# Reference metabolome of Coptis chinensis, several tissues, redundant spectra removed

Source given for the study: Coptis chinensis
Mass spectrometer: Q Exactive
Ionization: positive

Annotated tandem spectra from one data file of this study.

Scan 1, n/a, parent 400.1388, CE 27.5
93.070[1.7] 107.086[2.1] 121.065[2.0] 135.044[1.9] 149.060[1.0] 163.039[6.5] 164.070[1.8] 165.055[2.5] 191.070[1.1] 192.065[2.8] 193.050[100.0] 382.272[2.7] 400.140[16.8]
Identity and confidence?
Best ion formula, uncertain: C21H22NO7+.
Annotated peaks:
163.039 C9H7O3+
193.050 C10H9O4+
400.140 C21H22NO7+ (precursor)

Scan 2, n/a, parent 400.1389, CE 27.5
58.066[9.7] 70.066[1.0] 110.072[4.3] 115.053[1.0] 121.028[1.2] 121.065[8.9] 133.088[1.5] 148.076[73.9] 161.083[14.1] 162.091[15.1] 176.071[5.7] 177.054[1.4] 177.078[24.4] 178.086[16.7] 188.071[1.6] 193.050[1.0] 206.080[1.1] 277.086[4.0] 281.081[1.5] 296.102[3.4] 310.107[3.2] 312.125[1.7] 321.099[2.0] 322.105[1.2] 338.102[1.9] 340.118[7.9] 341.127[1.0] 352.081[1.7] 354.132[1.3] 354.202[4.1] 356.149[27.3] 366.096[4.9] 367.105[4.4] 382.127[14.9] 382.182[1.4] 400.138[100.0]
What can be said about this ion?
Best ion formula, uncertain: C21H22NO7+.
Annotated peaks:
58.066 C3H8N+
121.065 C8H9O+
148.076 C9H10NO+
161.083 C10H11NO+•
162.091 C10H12NO+
176.071 C10H10NO2+
177.078 C10H11NO2+•
178.086 C10H12NO2+
277.086 C18H13O3+
310.107 C18H16NO4+ (loss of C3H6O3)
340.118 C19H18NO5+ (loss of C2H4O2)
356.149 C20H22NO5+ (loss of CO2)
366.096 C20H16NO6+ (loss of CH6O)
382.127 C21H20NO6+ (loss of H2O)
400.138 C21H22NO7+ (precursor)

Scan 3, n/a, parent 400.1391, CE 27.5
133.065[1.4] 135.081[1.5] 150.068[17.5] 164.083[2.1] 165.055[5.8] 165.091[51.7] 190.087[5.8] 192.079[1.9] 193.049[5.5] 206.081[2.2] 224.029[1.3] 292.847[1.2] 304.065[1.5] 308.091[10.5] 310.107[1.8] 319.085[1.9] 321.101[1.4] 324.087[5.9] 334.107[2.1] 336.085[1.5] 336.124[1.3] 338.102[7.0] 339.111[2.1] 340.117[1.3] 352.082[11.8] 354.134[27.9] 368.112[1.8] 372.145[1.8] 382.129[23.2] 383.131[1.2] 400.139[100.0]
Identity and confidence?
Likely formula C21H21NO7 ([M+H]+, ion C21H22NO7+).
Structure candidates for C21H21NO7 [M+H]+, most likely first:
COc1cc2c(cc1OC)C(=O)C1(O)c3ccc(OC)c(OC)c3C(=O)N1CC2 (43%)
COc1cc2c(cc1OC)C1(O)C(=O)c3cc(OC)c(OC)cc3C(=O)N1CC2 (12%)
other (45%)
Annotated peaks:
150.068 C9H10O2+•
165.055 C9H9O3+
165.091 C10H13O2+
190.087 C11H12NO2+
193.049 C10H9O4+
206.081 C11H12NO3+
308.091 C18H14NO4+ (loss of C3H8O3)
324.087 C18H14NO5+ (loss of C3H8O2)
334.107 C20H16NO4+ (loss of CH6O3)
338.102 C19H16NO5+ (loss of C2H6O2)
352.082 C19H14NO6+ (loss of C2H8O)
354.134 C20H20NO5+ (loss of CH2O2)
382.129 C21H20NO6+ (loss of H2O)
400.139 C21H22NO7+ (precursor)

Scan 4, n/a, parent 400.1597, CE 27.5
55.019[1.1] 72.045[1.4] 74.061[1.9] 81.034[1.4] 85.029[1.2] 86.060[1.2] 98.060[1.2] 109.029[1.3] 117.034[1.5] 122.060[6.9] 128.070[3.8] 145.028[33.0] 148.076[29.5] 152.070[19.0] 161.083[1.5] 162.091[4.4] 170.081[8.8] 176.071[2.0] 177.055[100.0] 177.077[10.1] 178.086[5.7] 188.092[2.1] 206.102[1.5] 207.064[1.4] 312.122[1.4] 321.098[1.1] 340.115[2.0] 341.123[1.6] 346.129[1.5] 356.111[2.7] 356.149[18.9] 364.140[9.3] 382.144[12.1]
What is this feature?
Likely formula C18H25NO9 ([M+H]+, ion C18H26NO9+).
Annotated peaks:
122.060 C7H8NO+
145.028 C9H5O2+
148.076 C9H10NO+
152.070 C8H10NO2+
162.091 C10H12NO+
170.081 C8H12NO3+
177.055 C10H9O3+
178.086 C10H12NO2+
364.140 C18H22NO7+ (loss of 2 H2O)

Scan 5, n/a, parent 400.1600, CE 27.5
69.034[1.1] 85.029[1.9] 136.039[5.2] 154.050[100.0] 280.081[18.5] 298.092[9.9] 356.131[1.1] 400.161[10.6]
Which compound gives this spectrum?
Best ion formula, uncertain: C18H26NO9+.
Annotated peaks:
136.039 C7H6NO2+
154.050 C7H8NO3+
280.081 C13H14NO6+
298.092 C13H16NO7+
400.161 C18H26NO9+ (precursor)

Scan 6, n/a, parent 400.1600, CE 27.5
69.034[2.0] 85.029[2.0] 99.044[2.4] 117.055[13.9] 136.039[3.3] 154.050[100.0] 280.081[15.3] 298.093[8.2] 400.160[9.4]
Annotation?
Best ion formula, uncertain: C18H26NO9+.
Annotated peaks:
117.055 C5H9O3+
154.050 C7H8NO3+
280.081 C13H14NO6+
298.093 C13H16NO7+
400.160 C18H26NO9+ (precursor)

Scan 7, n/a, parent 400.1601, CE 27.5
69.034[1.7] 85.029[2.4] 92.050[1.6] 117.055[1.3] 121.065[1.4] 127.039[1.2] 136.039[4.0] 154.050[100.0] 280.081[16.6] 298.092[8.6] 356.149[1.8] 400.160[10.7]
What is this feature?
Best ion formula, uncertain: C18H26NO9+.
Annotated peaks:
136.039 C7H6NO2+
154.050 C7H8NO3+
280.081 C13H14NO6+
298.092 C13H16NO7+
400.160 C18H26NO9+ (precursor)

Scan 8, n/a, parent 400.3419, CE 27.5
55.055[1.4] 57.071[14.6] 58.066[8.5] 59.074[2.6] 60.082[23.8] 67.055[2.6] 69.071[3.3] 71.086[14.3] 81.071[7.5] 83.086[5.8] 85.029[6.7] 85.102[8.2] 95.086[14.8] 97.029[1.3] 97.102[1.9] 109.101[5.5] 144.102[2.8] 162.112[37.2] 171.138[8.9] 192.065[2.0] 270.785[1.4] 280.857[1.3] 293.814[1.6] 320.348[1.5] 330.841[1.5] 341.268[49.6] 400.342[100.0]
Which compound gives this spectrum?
Ion formula C23H46NO4+; adduct and structure open.
Annotated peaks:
57.071 C4H9+
58.066 C3H8N+
60.082 C3H10N+
67.055 C5H7+
69.071 C5H9+
71.086 C5H11+
81.071 C6H9+
83.086 C6H11+
85.029 C4H5O2+
85.102 C6H13+
95.086 C7H11+
109.101 C8H13+
144.102 C7H14NO2+
162.112 C7H16NO3+
171.138 C10H19O2+
341.268 C20H37O4+ (loss of C3H9N)
400.342 C23H46NO4+ (precursor)

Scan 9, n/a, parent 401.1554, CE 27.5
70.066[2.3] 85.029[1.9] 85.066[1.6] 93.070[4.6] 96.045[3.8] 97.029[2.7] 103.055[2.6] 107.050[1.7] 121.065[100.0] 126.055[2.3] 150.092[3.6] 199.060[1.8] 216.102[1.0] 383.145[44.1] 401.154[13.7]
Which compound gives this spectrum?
Level 4: C17H24N2O9 | [M+H]+.
Annotated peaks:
93.070 C7H9+
121.065 C8H9O+
383.145 C17H23N2O8+ (loss of H2O)
401.154 C17H25N2O9+ (precursor)

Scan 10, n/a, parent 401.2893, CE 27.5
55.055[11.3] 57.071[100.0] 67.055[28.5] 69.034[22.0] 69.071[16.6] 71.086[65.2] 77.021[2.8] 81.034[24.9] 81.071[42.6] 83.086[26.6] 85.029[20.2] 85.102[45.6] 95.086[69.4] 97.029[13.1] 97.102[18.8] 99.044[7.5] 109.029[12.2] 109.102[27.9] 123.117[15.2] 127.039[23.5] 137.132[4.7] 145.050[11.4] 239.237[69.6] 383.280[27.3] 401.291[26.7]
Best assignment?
Ion formula C22H41O6+; adduct and structure open.
Annotated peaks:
55.055 C4H7+
57.071 C4H9+
67.055 C5H7+
69.034 C4H5O+
69.071 C5H9+
71.086 C5H11+
81.034 C5H5O+
81.071 C6H9+
83.086 C6H11+
85.029 C4H5O2+
85.102 C6H13+
95.086 C7H11+
97.029 C5H5O2+
97.102 C7H13+
99.044 C5H7O2+
109.029 C6H5O2+
109.102 C8H13+
123.117 C9H15+
127.039 C6H7O3+
137.132 C10H17+
145.050 C6H9O4+
239.237 C16H31O+
383.280 C22H39O5+ (loss of H2O)
401.291 C22H41O6+ (precursor)

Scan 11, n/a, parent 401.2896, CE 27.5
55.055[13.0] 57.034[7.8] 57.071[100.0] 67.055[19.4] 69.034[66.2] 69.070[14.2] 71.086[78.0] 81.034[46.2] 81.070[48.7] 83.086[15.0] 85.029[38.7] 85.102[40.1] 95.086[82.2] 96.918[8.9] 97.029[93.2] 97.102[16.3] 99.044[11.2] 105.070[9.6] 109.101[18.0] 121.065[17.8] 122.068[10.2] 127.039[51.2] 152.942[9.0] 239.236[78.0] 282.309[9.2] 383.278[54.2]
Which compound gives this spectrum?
Ion formula C22H41O6+; adduct and structure open.
Annotated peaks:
55.055 C4H7+
57.034 C3H5O+
57.071 C4H9+
67.055 C5H7+
69.034 C4H5O+
69.070 C5H9+
71.086 C5H11+
81.034 C5H5O+
81.070 C6H9+
83.086 C6H11+
85.029 C4H5O2+
85.102 C6H13+
95.086 C7H11+
97.029 C5H5O2+
97.102 C7H13+
99.044 C5H7O2+
105.070 C8H9+
109.101 C8H13+
121.065 C8H9O+
127.039 C6H7O3+
239.236 C16H31O+
383.278 C22H39O5+ (loss of H2O)

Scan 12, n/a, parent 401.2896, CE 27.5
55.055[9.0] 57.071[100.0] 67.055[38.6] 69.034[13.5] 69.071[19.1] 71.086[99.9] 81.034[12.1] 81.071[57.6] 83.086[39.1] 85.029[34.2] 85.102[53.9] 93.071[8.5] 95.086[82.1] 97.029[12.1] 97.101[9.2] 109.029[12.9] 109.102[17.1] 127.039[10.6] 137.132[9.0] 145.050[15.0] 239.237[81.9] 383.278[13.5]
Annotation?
Ion formula C22H41O6+; adduct and structure open.
Annotated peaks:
57.071 C4H9+
67.055 C5H7+
69.034 C4H5O+
69.071 C5H9+
71.086 C5H11+
81.034 C5H5O+
81.071 C6H9+
83.086 C6H11+
85.029 C4H5O2+
85.102 C6H13+
95.086 C7H11+
97.029 C5H5O2+
97.101 C7H13+
109.029 C6H5O2+
109.102 C8H13+
127.039 C6H7O3+
137.132 C10H17+
145.050 C6H9O4+
239.237 C16H31O+
383.278 C22H39O5+ (loss of H2O)

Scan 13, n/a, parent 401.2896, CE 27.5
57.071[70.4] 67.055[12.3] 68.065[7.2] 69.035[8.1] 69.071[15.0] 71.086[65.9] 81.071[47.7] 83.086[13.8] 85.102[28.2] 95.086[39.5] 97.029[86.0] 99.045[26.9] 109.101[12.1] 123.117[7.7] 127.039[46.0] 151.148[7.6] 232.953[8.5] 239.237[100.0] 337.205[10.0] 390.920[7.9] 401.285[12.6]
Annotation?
Ion formula C22H41O6+; adduct and structure open.
Annotated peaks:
57.071 C4H9+
67.055 C5H7+
69.035 C4H5O+
69.071 C5H9+
71.086 C5H11+
81.071 C6H9+
83.086 C6H11+
85.102 C6H13+
95.086 C7H11+
97.029 C5H5O2+
99.045 C5H7O2+
109.101 C8H13+
123.117 C9H15+
127.039 C6H7O3+
151.148 C11H19+
239.237 C16H31O+
401.285 C22H41O6+ (precursor)

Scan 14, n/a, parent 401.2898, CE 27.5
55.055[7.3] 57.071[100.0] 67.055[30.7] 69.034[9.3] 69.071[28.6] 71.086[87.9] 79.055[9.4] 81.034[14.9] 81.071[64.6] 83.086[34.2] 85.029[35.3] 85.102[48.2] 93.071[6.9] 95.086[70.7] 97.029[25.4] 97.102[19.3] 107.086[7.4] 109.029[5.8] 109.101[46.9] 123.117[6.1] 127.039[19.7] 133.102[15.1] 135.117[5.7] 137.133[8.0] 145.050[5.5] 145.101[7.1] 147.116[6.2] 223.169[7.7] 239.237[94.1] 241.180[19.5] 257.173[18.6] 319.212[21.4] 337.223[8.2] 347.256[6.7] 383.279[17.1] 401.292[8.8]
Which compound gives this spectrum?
Ion formula C22H41O6+; adduct and structure open.
Annotated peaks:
55.055 C4H7+
57.071 C4H9+
67.055 C5H7+
69.034 C4H5O+
69.071 C5H9+
71.086 C5H11+
79.055 C6H7+
81.034 C5H5O+
81.071 C6H9+
83.086 C6H11+
85.029 C4H5O2+
85.102 C6H13+
93.071 C7H9+
95.086 C7H11+
97.029 C5H5O2+
97.102 C7H13+
107.086 C8H11+
109.029 C6H5O2+
109.101 C8H13+
123.117 C9H15+
127.039 C6H7O3+
133.102 C10H13+
135.117 C10H15+
137.133 C10H17+
145.050 C6H9O4+
145.101 C11H13+
147.116 C11H15+
223.169 C14H23O2+
239.237 C16H31O+
241.180 C14H25O3+
319.212 C16H31O6+ (loss of C6H10)
383.279 C22H39O5+ (loss of H2O)
401.292 C22H41O6+ (precursor)

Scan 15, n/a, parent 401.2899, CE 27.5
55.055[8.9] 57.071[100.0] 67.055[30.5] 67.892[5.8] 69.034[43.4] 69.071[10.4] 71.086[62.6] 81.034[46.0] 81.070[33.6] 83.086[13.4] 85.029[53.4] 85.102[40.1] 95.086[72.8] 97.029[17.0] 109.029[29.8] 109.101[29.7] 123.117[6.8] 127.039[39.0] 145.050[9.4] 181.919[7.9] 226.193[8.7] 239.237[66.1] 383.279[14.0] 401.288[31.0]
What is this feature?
Ion formula C22H41O6+; adduct and structure open.
Annotated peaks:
57.071 C4H9+
67.055 C5H7+
69.034 C4H5O+
69.071 C5H9+
71.086 C5H11+
81.034 C5H5O+
81.070 C6H9+
83.086 C6H11+
85.029 C4H5O2+
85.102 C6H13+
95.086 C7H11+
97.029 C5H5O2+
109.029 C6H5O2+
109.101 C8H13+
123.117 C9H15+
127.039 C6H7O3+
145.050 C6H9O4+
239.237 C16H31O+
383.279 C22H39O5+ (loss of H2O)
401.288 C22H41O6+ (precursor)

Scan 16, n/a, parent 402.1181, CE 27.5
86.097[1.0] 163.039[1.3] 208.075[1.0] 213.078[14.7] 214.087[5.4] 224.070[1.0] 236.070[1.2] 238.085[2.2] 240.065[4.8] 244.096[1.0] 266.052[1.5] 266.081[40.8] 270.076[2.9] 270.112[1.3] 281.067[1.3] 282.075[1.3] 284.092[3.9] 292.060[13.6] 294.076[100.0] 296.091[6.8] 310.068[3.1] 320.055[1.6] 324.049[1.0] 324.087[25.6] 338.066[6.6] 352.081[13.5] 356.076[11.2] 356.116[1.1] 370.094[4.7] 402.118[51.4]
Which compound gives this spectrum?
Likely formula C20H19NO8 ([M+H]+, ion C20H20NO8+).
Annotated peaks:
213.078 C13H11NO2+•
214.087 C13H12NO2+
240.065 C14H10NO3+
266.081 C16H12NO3+
292.060 C17H10NO4+
294.076 C17H12NO4+
296.091 C17H14NO4+
324.087 C18H14NO5+ (loss of C2H6O3)
338.066 C18H12NO6+ (loss of C2H8O2)
352.081 C19H14NO6+ (loss of CH6O2)
356.076 C18H14NO7+ (loss of C2H6O)
370.094 C19H16NO7+ (loss of CH4O)
402.118 C20H20NO8+ (precursor)

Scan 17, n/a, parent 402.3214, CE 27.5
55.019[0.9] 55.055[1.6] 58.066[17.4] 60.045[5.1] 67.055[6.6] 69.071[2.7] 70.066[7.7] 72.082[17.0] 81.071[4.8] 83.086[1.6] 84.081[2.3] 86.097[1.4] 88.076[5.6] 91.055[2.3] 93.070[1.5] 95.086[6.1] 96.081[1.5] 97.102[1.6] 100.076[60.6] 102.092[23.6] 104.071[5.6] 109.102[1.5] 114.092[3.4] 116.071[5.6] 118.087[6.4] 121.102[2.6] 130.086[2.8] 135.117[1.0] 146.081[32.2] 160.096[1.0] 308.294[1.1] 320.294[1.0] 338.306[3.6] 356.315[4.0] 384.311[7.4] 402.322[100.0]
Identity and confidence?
Ion formula C22H44NO5+; adduct and structure open.
Annotated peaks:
58.066 C3H8N+
60.045 C2H6NO+
67.055 C5H7+
69.071 C5H9+
70.066 C4H8N+
72.082 C4H10N+
81.071 C6H9+
88.076 C4H10NO+
95.086 C7H11+
100.076 C5H10NO+
102.092 C5H12NO+
104.071 C4H10NO2+
114.092 C6H12NO+
116.071 C5H10NO2+
118.087 C5H12NO2+
121.102 C9H13+
130.086 C6H12NO2+
146.081 C6H12NO3+
338.306 C21H40NO2+ (loss of CH2O2 + H2O)
356.315 C21H42NO3+ (loss of CH2O2)
384.311 C22H42NO4+ (loss of H2O)
402.322 C22H44NO5+ (precursor)

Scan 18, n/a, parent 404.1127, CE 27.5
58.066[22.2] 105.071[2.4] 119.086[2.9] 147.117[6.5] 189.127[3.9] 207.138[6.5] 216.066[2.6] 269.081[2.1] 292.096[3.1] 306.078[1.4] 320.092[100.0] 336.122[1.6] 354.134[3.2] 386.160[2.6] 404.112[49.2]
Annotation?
No annotation.
